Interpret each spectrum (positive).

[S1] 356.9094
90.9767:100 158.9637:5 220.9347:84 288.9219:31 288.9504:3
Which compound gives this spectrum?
Unassigned. RT 5.5 min.

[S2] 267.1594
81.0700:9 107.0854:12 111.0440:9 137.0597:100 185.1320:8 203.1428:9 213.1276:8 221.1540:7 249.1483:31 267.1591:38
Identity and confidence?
Ion formula C15H23O4+; adduct and structure open. RT 4.2 min.
Annotated peaks: 267.1591 C15H23O4+ precursor | 249.1483 C15H21O3+ (loss of H2O) | 221.1540 C14H21O2+ (loss of CH2O2) | 213.1276 C15H17O+ (loss of 3 H2O) | 203.1428 C14H19O+ (loss of CH2O2 + H2O) | 185.1320 C14H17+ (loss of CH6O4) | 137.0597 C8H9O2+ | 111.0440 C6H7O2+ | 107.0854 C8H11+ | 81.0700 C6H9+

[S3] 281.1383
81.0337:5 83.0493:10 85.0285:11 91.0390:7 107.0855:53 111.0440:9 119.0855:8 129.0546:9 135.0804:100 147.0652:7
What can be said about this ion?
Ion formula C15H21O5+; adduct and structure open. RT 4.4 min.
Annotated peaks: 147.0652 C6H11O4+ | 135.0804 C9H11O+ | 129.0546 C6H9O3+ | 119.0855 C9H11+ | 111.0440 C6H7O2+ | 107.0855 C8H11+ | 91.0390 C3H7O3+ | 85.0285 C4H5O2+ | 83.0493 C5H7O+ | 81.0337 C5H5O+
Chance of each structure for C15H22O6 [M+H-H2O]+: Cc1ccc(C2OC(CO)C(O)C(C(O)CO)O2)cc1C: 0.09 | Cc1ccc(C2OCC(O)C(C(O)C(O)CO)O2)c(C)c1: 0.05 | other: 0.86

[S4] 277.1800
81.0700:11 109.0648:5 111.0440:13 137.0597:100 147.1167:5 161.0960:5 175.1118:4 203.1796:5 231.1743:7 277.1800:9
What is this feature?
Ion formula C17H25O3+; adduct and structure open. RT 4.6 min.
Annotated peaks: 277.1800 C17H25O3+ precursor | 231.1743 C16H23O+ (loss of CH2O2) | 203.1796 C15H23+ (loss of C2H2O3) | 175.1118 C12H15O+ | 161.0960 C11H13O+ | 147.1167 C11H15+ | 137.0597 C8H9O2+ | 111.0440 C6H7O2+ | 109.0648 C7H9O+ | 81.0700 C6H9+

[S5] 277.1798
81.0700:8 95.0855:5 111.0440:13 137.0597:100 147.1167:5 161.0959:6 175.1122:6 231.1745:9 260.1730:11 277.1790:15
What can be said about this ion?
Ion formula C17H25O3+; adduct and structure open. RT 4.1 min.
Annotated peaks: 277.1790 C17H25O3+ precursor | 231.1745 C16H23O+ (loss of CH2O2) | 175.1122 C12H15O+ | 161.0959 C11H13O+ | 147.1167 C11H15+ | 137.0597 C8H9O2+ | 111.0440 C6H7O2+ | 95.0855 C7H11+ | 81.0700 C6H9+

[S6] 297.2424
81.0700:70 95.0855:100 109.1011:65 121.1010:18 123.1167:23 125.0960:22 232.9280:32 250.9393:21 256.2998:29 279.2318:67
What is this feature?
Ion formula C18H33O3+; adduct and structure open. RT 5.5 min.
Annotated peaks: 279.2318 C18H31O2+ (loss of H2O) | 125.0960 C8H13O+ | 123.1167 C9H15+ | 121.1010 C9H13+ | 109.1011 C8H13+ | 95.0855 C7H11+ | 81.0700 C6H9+

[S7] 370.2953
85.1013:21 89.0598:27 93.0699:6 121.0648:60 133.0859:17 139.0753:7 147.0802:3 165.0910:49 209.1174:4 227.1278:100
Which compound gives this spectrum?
Likely formula C21H36O4 ([M+NH4]+, ion C21H40NO4+). Class: Phenol ethers. RT 5.6 min.
Annotated peaks: 227.1278 C12H19O4+ | 165.0910 C10H13O2+ | 139.0753 C8H11O2+ | 121.0648 C8H9O+ | 93.0699 C7H9+ | 85.1013 C6H13+
Chance of each structure for C21H36O4 [M+NH4]+: CCCCCCC(C)(C)c1ccc(OCCOCCOCCO)cc1: 0.29 | other: 0.71

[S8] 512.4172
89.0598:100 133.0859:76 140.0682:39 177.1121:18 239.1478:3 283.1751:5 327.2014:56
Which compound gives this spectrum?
Likely formula C26H54O8 ([M+NH4]+, ion C26H58NO8+). Class: Organooxygen compounds. RT 5.3 min.
Annotated peaks: 327.2014 C14H31O8+ | 283.1751 C12H27O7+ | 177.1121 C8H17O4+ | 133.0859 C6H13O3+ | 89.0598 C4H9O2+
Chance of each structure for C26H54O8 [M+NH4]+: Dodecylheptaglycol, CCCCCCCCCCCCOCCOCCOCCOCCOCCOCCOCCO: 0.30 | CCCCCCCCCCC(C)OCCOCCOCCOCCOCCOCCOCCO (in silico): 0.05 | other: 0.65

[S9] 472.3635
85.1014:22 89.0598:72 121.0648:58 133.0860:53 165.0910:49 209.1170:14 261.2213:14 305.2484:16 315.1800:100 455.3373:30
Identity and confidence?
Likely formula C26H46O6 ([M+NH4]+, ion C26H50NO6+). Class: Benzene and substituted derivatives. RT 5.9 min.
Annotated peaks: 455.3373 C26H47O6+ (loss of NH3) | 315.1800 C16H27O6+ | 209.1170 C12H17O3+ | 165.0910 C10H13O2+ | 121.0648 C8H9O+ | 85.1014 C6H13+
Chance of each structure for C26H46O6 [M+NH4]+: CCCCCCCC(C)(C)c1ccc(OCCOCCOCCOCCOCCO)cc1 (in silico): 0.07 | CCCCCCCCCCc1ccc(OCCOCCOCCOCCOCCO)cc1 (in silico): 0.06 | other: 0.87

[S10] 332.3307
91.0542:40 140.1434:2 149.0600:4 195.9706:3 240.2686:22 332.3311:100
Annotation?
[M]+ of C23H42N: Benzyl-dimethyl-tetradecylammonium, CCCCCCCCCCCCCC[N+](C)(C)Cc1ccccc1, or an isomer much like it. Class: Benzene and substituted derivatives. RT 5.5 min.
Annotated peaks: 332.3311 C23H42N+ precursor | 240.2686 C16H34N+ (loss of C7H8) | 91.0542 C7H7+
Chance of each structure for C23H42N [M]+: Benzyl-dimethyl-tetradecylammonium, CCCCCCCCCCCCCC[N+](C)(C)Cc1ccccc1: 0.98 | other: 0.02

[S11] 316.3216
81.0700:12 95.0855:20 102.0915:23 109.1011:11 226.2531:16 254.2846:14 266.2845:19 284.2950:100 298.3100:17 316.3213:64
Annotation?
Likely formula C19H41NO2 ([M+H]+, ion C19H42NO2+). Class: Organooxygen compounds. RT 5.1 min.
Annotated peaks: 316.3213 C19H42NO2+ precursor | 298.3100 C19H40NO+ (loss of H2O) | 284.2950 C18H38NO+ (loss of CH4O) | 266.2845 C18H36N+ (loss of CH6O2) | 254.2846 C17H36N+ (loss of C2H6O2) | 226.2531 C15H32N+ (loss of C4H10O2) | 109.1011 C8H13+ | 102.0915 C5H12NO+ | 95.0855 C7H11+ | 81.0700 C6H9+

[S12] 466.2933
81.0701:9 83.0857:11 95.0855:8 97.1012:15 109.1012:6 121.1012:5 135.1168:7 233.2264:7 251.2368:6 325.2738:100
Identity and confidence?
[M+H]+ of LPE 17:1, C22H44NO7P (rule-based lipid annotation). RT 4.7 min.
Annotated peaks: 325.2738 C20H37O3+ | 251.2368 C17H31O+ | 233.2264 C17H29+ | 135.1168 C10H15+ | 121.1012 C9H13+ | 109.1012 C8H13+ | 97.1012 C7H13+ | 95.0855 C7H11+ | 83.0857 C6H11+ | 81.0701 C6H9+

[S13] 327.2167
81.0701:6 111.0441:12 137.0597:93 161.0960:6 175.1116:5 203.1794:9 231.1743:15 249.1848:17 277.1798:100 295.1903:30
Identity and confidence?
Likely formula C18H30O5 ([M+H]+, ion C18H31O5+). RT 4.6 min.
Annotated peaks: 295.1903 C17H27O4+ (loss of CH4O) | 277.1798 C17H25O3+ (loss of CH6O2) | 249.1848 C16H25O2+ (loss of C2H6O3) | 231.1743 C16H23O+ (loss of C2H8O4) | 203.1794 C15H23+ | 175.1116 C12H15O+ | 161.0960 C11H13O+ | 137.0597 C8H9O2+ | 111.0441 C6H7O2+ | 81.0701 C6H9+
Chance of each structure for C18H30O5 [M+H]+: 11-(2-methoxy-3,4-dimethyl-5-oxofuran-2-yl)undecanoic acid, COC1(CCCCCCCCCCC(=O)O)OC(=O)C(C)=C1C: 0.41 | COC(=O)CCCCCCCCCCC1(O)OC(=O)C(C)=C1C: 0.11 | other: 0.48

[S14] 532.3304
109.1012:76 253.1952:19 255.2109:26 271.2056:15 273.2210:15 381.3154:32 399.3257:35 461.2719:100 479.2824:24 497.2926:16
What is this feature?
Likely formula C27H46O7S ([M+NH4]+, ion C27H50NO7S+). Class: Steroids and steroid derivatives. RT 4.0 min.
Annotated peaks: 497.2926 C27H45O6S+ (loss of H2O + NH3) | 479.2824 C27H43O5S+ (loss of 2 H2O + NH3) | 461.2719 C27H41O4S+ (loss of H9NO3) | 273.2210 C19H29O+ | 271.2056 C19H27O+ | 255.2109 C19H27+ | 253.1952 C19H25+ | 109.1012 C8H13+

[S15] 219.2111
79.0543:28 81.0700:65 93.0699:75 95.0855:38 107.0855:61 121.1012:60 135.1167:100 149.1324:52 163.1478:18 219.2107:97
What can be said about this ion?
Ion formula C16H27+; adduct and structure open. RT 4.4 min.
Annotated peaks: 219.2107 C16H27+ precursor | 163.1478 C12H19+ (loss of C4H8) | 149.1324 C11H17+ (loss of C5H10) | 135.1167 C10H15+ (loss of C6H12) | 121.1012 C9H13+ (loss of C7H14) | 107.0855 C8H11+ | 95.0855 C7H11+ | 93.0699 C7H9+ | 81.0700 C6H9+ | 79.0543 C6H7+

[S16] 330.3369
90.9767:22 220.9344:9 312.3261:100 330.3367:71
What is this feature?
Ion formula C20H44NO2+; adduct and structure open. RT 5.2 min.
Annotated peaks: 330.3367 C20H44NO2+ precursor | 312.3261 C20H42NO+ (loss of H2O)

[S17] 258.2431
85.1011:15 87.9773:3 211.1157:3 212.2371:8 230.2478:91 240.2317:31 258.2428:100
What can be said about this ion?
Likely formula C15H31NO2 ([M+H]+, ion C15H32NO2+). RT 5.0 min.
Annotated peaks: 258.2428 C15H32NO2+ precursor | 240.2317 C15H30NO+ (loss of H2O) | 230.2478 C14H32NO+ (loss of CO) | 212.2371 C14H30N+ (loss of CH2O2) | 85.1011 C6H13+

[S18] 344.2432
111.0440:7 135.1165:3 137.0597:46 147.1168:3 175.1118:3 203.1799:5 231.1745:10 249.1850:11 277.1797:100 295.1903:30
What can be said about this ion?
Likely formula C18H30O5 ([M+NH4]+, ion C18H34NO5+). RT 4.6 min.
Annotated peaks: 295.1903 C17H27O4+ (loss of CH7NO) | 277.1797 C17H25O3+ (loss of CH9NO2) | 249.1850 C16H25O2+ (loss of C2H9NO3) | 231.1745 C16H23O+ | 203.1799 C15H23+ | 137.0597 C8H9O2+ | 111.0440 C6H7O2+
Chance of each structure for C18H30O5 [M+NH4]+: 11-(2-methoxy-3,4-dimethyl-5-oxofuran-2-yl)undecanoic acid, COC1(CCCCCCCCCCC(=O)O)OC(=O)C(C)=C1C: 0.21 | COC(=O)CCCCCCCCCCC1(O)OC(=O)C(C)=C1C: 0.05 | methyl 13-oxo-13-(2-oxooxolan-3-yl)tridecanoate, COC(=O)CCCCCCCCCCCC(=O)C1CCOC1=O: 0.04 | other: 0.70

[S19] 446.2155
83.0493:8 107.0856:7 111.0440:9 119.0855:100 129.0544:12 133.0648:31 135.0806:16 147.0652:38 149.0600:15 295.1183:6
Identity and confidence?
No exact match. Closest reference: Eplerenone, COC(=O)C1C=C2CC(=O)CCC2(C)C23OC2CC2(C)C(CCC24CCC(=O)O4)C13 ([M+NH4]+ 432.2381), shifted by +13.9793 (+O -H2). Likely C24H28O7, observed as [M+NH4]+. Suggests CH2 oxidized to a carbonyl. The formula is firmer than the structure. RT 4.1 min.
Annotated peaks: 295.1183 C15H19O6+ | 149.0600 C9H9O2+ | 147.0652 C6H11O4+ | 135.0806 C9H11O+ | 133.0648 C9H9O+ | 129.0544 C6H9O3+ | 119.0855 C9H11+ | 111.0440 C6H7O2+ | 107.0856 C8H11+ | 83.0493 C5H7O+

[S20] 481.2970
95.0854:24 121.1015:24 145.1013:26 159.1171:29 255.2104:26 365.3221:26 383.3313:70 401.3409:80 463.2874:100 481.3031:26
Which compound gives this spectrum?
Ion formula C27H45O5S+; adduct and structure open. RT 4.1 min.
Annotated peaks: 481.3031 C27H45O5S+ precursor | 463.2874 C27H43O4S+ (loss of H2O) | 401.3409 C27H45O2+ (loss of SO3) | 383.3313 C27H43O+ (loss of H2O4S) | 365.3221 C24H45S+ | 255.2104 C19H27+ | 159.1171 C12H15+ | 145.1013 C11H13+ | 121.1015 C9H13+ | 95.0854 C7H11+

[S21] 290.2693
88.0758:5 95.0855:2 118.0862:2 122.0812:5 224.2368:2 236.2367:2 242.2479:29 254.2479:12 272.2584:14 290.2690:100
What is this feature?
Likely formula C16H35NO3 ([M+H]+, ion C16H36NO3+). RT 4.1 min.
Annotated peaks: 290.2690 C16H36NO3+ precursor | 272.2584 C16H34NO2+ (loss of H2O) | 254.2479 C16H32NO+ (loss of 2 H2O) | 242.2479 C15H32NO+ (loss of CH4O2) | 236.2367 C16H30N+ (loss of 3 H2O) | 224.2368 C15H30N+ (loss of CH6O3) | 122.0812 C4H12NO3+ | 118.0862 C5H12NO2+ | 95.0855 C7H11+ | 88.0758 C4H10NO+

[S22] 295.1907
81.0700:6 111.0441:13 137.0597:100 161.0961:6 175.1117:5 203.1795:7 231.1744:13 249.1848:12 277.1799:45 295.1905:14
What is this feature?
Ion formula C17H27O4+; adduct and structure open. May be an in-source fragment of S18. RT 4.6 min.
Annotated peaks: 295.1905 C17H27O4+ precursor | 277.1799 C17H25O3+ (loss of H2O) | 249.1848 C16H25O2+ (loss of CH2O2) | 231.1744 C16H23O+ (loss of CH2O2 + H2O) | 203.1795 C15H23+ (loss of C2H4O4) | 175.1117 C12H15O+ | 161.0961 C11H13O+ | 137.0597 C8H9O2+ | 111.0441 C6H7O2+ | 81.0700 C6H9+

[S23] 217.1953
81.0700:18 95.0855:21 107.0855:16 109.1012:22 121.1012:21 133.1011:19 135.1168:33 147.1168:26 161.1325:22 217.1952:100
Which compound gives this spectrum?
Ion formula C16H25+; adduct and structure open. RT 4.2 min.
Annotated peaks: 217.1952 C16H25+ precursor | 161.1325 C12H17+ (loss of C4H8) | 147.1168 C11H15+ (loss of C5H10) | 135.1168 C10H15+ (loss of C6H10) | 133.1011 C10H13+ (loss of C6H12) | 121.1012 C9H13+ (loss of C7H12) | 109.1012 C8H13+ | 107.0855 C8H11+ | 95.0855 C7H11+ | 81.0700 C6H9+

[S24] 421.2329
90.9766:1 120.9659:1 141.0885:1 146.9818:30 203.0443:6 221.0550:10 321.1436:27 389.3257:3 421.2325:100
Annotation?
Likely formula C18H39O7P ([M+Na]+, ion C18H39NaO7P+). Class: Organic phosphoric acids and derivatives. RT 5.2 min.
Annotated peaks: 421.2325 C18H39NaO7P+ precursor | 321.1436 C12H27NaO6P+ | 221.0550 C6H15NaO5P+ | 203.0443 C6H13NaO4P+ | 146.9818 C2H5NaO4P+ | 141.0885 C6H14NaO2+
Chance of each structure for C18H39O7P [M+Na]+: Tri(butoxyethyl)phosphate, CCCCOCCOP(=O)(OCCOCCCC)OCCOCCCC: 0.17 | other: 0.83

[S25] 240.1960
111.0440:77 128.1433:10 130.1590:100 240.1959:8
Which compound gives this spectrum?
Likely formula C14H25NO2 ([M+H]+, ion C14H26NO2+). RT 4.0 min.
Annotated peaks: 240.1959 C14H26NO2+ precursor | 130.1590 C8H20N+ | 128.1433 C8H18N+ | 111.0440 C6H7O2+
Chance of each structure for C14H25NO2 [M+H]+: [5-[(octylamino)methyl]furan-2-yl]methanol, CCCCCCCCNCc1ccc(CO)o1: 0.45 | [5-[(dibutylamino)methyl]furan-2-yl]methanol, CCCCN(CCCC)Cc1ccc(CO)o1: 0.24 | [5-[[bis(2-methylpropyl)amino]methyl]furan-2-yl]methanol, CC(C)CN(Cc1ccc(CO)o1)CC(C)C: 0.04 | other: 0.27

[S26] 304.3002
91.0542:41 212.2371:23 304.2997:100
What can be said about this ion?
[M]+ of C21H38N: Benzododecinium, CCCCCCCCCCCC[N+](C)(C)Cc1ccccc1, or an isomer much like it. RT 4.8 min.
Annotated peaks: 304.2997 C21H38N+ precursor | 212.2371 C14H30N+ (loss of C7H8) | 91.0542 C7H7+
Chance of each structure for C21H38N [M]+: Benzododecinium, CCCCCCCCCCCC[N+](C)(C)Cc1ccccc1: 0.97 | other: 0.03

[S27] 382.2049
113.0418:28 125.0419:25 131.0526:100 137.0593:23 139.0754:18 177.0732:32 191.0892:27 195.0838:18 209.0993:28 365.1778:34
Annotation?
Best ion formula, uncertain: C20H32NO4S+. RT 4.5 min.
Annotated peaks: 365.1778 C20H29O4S+ (loss of NH3) | 209.0993 C12H17OS+ | 195.0838 C11H15OS+ | 191.0892 C12H15S+ | 177.0732 C11H13S+ | 139.0754 C8H11O2+ | 137.0593 C8H9O2+ | 131.0526 C6H11OS+ | 125.0419 C7H9S+ | 113.0418 C6H9S+

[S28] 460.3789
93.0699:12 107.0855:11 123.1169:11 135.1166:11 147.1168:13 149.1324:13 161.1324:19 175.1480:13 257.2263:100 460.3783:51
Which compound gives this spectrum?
Best ion formula, uncertain: C29H50NO3+. RT 4.1 min.
Annotated peaks: 460.3783 C29H50NO3+ precursor | 257.2263 C19H29+ | 175.1480 C13H19+ | 161.1324 C12H17+ | 149.1324 C11H17+ | 147.1168 C11H15+ | 135.1166 C10H15+ | 123.1169 C9H15+ | 107.0855 C8H11+ | 93.0699 C7H9+

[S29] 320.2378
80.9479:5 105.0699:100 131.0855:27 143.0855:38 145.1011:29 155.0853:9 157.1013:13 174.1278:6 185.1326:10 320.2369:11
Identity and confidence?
Best ion formula, uncertain: C23H30N+. RT 4.3 min.
Annotated peaks: 320.2369 C23H30N+ precursor | 185.1326 C14H17+ | 174.1278 C12H16N+ | 157.1013 C12H13+ | 155.0853 C12H11+ | 145.1011 C11H13+ | 143.0855 C11H11+ | 131.0855 C10H11+ | 105.0699 C8H9+

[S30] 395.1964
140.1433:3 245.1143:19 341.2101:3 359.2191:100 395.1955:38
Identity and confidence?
Likely formula C20H33ClO4 ([M+Na]+, ion C20H33ClNaO4+). RT 4.8 min.
Annotated peaks: 395.1955 C20H33ClNaO4+ precursor | 359.2191 C20H32NaO4+ (loss of HCl) | 245.1143 C13H18NaO3+

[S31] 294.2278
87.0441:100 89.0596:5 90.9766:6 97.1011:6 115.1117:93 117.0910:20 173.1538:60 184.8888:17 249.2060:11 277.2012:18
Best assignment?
Likely formula C14H28O5 ([M+NH4]+, ion C14H32NO5+). RT 4.6 min.
Annotated peaks: 277.2012 C14H29O5+ (loss of NH3) | 249.2060 C13H29O4+ (loss of CH3NO) | 173.1538 C10H21O2+ | 117.0910 C6H13O2+ | 115.1117 C7H15O+ | 97.1011 C7H13+ | 89.0596 C4H9O2+ | 87.0441 C4H7O2+
Chance of each structure for C14H28O5 [M+NH4]+: 2-[2-(2-butoxypropoxy)propoxy]propyl formate, CCCCOC(C)COC(C)COC(C)COC=O: 0.09 | CCCCOCC(C)OCC(C)OCC(C)OC=O (in silico): 0.07 | CCCCOCCCOCCCOCCCOC=O (in silico): 0.03 | 2-[2-(2-butan-2-yloxypropoxy)propoxy]propyl formate, CCC(C)OC(C)COC(C)COC(C)COC=O: 0.03 | other: 0.78

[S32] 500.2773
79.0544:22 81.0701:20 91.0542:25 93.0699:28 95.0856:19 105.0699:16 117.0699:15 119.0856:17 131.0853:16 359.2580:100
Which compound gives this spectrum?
Level 3: LPE 20:5 | C25H42NO7P | [M+H]+. RT 4.4 min.
Annotated peaks: 359.2580 C23H35O3+ | 131.0853 C10H11+ | 119.0856 C9H11+ | 117.0699 C9H9+ | 105.0699 C8H9+ | 95.0856 C7H11+ | 93.0699 C7H9+ | 91.0542 C7H7+ | 81.0701 C6H9+ | 79.0544 C6H7+

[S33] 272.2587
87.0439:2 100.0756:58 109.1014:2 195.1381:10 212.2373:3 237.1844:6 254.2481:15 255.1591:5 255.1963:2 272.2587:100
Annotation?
Likely formula C16H33NO2 ([M+H]+, ion C16H34NO2+). RT 4.3 min.
Annotated peaks: 272.2587 C16H34NO2+ precursor | 254.2481 C16H32NO+ (loss of H2O) | 212.2373 C14H30N+ (loss of C2H4O2) | 100.0756 C5H10NO+

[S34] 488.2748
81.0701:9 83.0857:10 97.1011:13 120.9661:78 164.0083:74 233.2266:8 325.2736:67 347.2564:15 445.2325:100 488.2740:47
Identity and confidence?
Likely formula C22H44NO7P ([M+Na]+, ion C22H44NNaO7P+). Class: Glycerophospholipids. RT 4.7 min.
Annotated peaks: 488.2740 C22H44NNaO7P+ precursor | 445.2325 C20H39NaO7P+ (loss of C2H5N) | 347.2564 C20H36NaO3+ | 325.2736 C20H37O3+ | 233.2266 C17H29+ | 164.0083 C2H8NNaO4P+ | 97.1011 C7H13+ | 83.0857 C6H11+ | 81.0701 C6H9+

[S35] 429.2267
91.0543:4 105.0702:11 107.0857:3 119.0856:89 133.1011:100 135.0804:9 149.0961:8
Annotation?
Ion formula C25H33O6+; adduct and structure open. This ion alone may not settle the call. RT 4.7 min.
Annotated peaks: 149.0961 C10H13O+ | 135.0804 C9H11O+ | 133.1011 C10H13+ | 119.0856 C9H11+ | 105.0702 C8H9+ | 91.0543 C7H7+

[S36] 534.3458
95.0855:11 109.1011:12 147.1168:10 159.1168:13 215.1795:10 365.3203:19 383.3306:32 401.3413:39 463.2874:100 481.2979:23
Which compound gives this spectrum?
Likely formula C27H48O7S ([M+NH4]+, ion C27H52NO7S+). Class: Steroids and steroid derivatives. RT 4.1 min.
Annotated peaks: 481.2979 C27H45O5S+ (loss of 2 H2O + NH3) | 463.2874 C27H43O4S+ (loss of H9NO3) | 215.1795 C16H23+ | 159.1168 C12H15+ | 147.1168 C11H15+ | 109.1011 C8H13+ | 95.0855 C7H11+
Chance of each structure for C27H48O7S [M+NH4]+: CC(CCCC(C)C1CCC2C3C(O)CC4CC(O)CCC4(C)C3CC(O)C12C)COS(=O)(=O)O (in silico): 0.13 | other: 0.87

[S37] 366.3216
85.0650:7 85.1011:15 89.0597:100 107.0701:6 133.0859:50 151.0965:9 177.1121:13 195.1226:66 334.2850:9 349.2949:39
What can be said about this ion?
Likely formula C19H40O5 ([M+NH4]+, ion C19H44NO5+). Class: Organooxygen compounds. RT 5.4 min.
Annotated peaks: 349.2949 C19H41O5+ (loss of NH3) | 195.1226 C8H19O5+ | 151.0965 C6H15O4+ | 107.0701 C4H11O3+ | 85.1011 C6H13+ | 85.0650 C5H9O+
Chance of each structure for C19H40O5 [M+NH4]+: 2-[2-[2-(2-undecoxyethoxy)ethoxy]ethoxy]ethanol, CCCCCCCCCCCOCCOCCOCCOCCO: 0.49 | other: 0.51

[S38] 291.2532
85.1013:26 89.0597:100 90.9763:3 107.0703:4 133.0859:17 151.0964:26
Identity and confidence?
Likely formula C16H34O4 ([M+H]+, ion C16H35O4+). Class: Organooxygen compounds. RT 5.0 min.
Annotated peaks: 151.0964 C6H15O4+ | 85.1013 C6H13+
Chance of each structure for C16H34O4 [M+H]+: 2-[2-(2-decoxyethoxy)ethoxy]ethanol, CCCCCCCCCCOCCOCCOCCO: 0.30 | 2-[2-[2-(8-methylnonoxy)ethoxy]ethoxy]ethanol, CC(C)CCCCCCCOCCOCCOCCO: 0.16 | 2-[2-[2-(7-methylnonoxy)ethoxy]ethoxy]ethanol, CCC(C)CCCCCCOCCOCCOCCO: 0.06 | 2-[2-[2-(3-methylnonoxy)ethoxy]ethoxy]ethanol, CCCCCCC(C)CCOCCOCCOCCO: 0.06 | other: 0.42

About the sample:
Species: Tunicata
Acquired on: 6545 Q-TOF LC/MS
Preparation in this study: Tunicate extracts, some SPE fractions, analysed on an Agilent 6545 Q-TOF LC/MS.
Method: Agilent 6545 Q-TOF LC/MS
Material: tunicate
Title: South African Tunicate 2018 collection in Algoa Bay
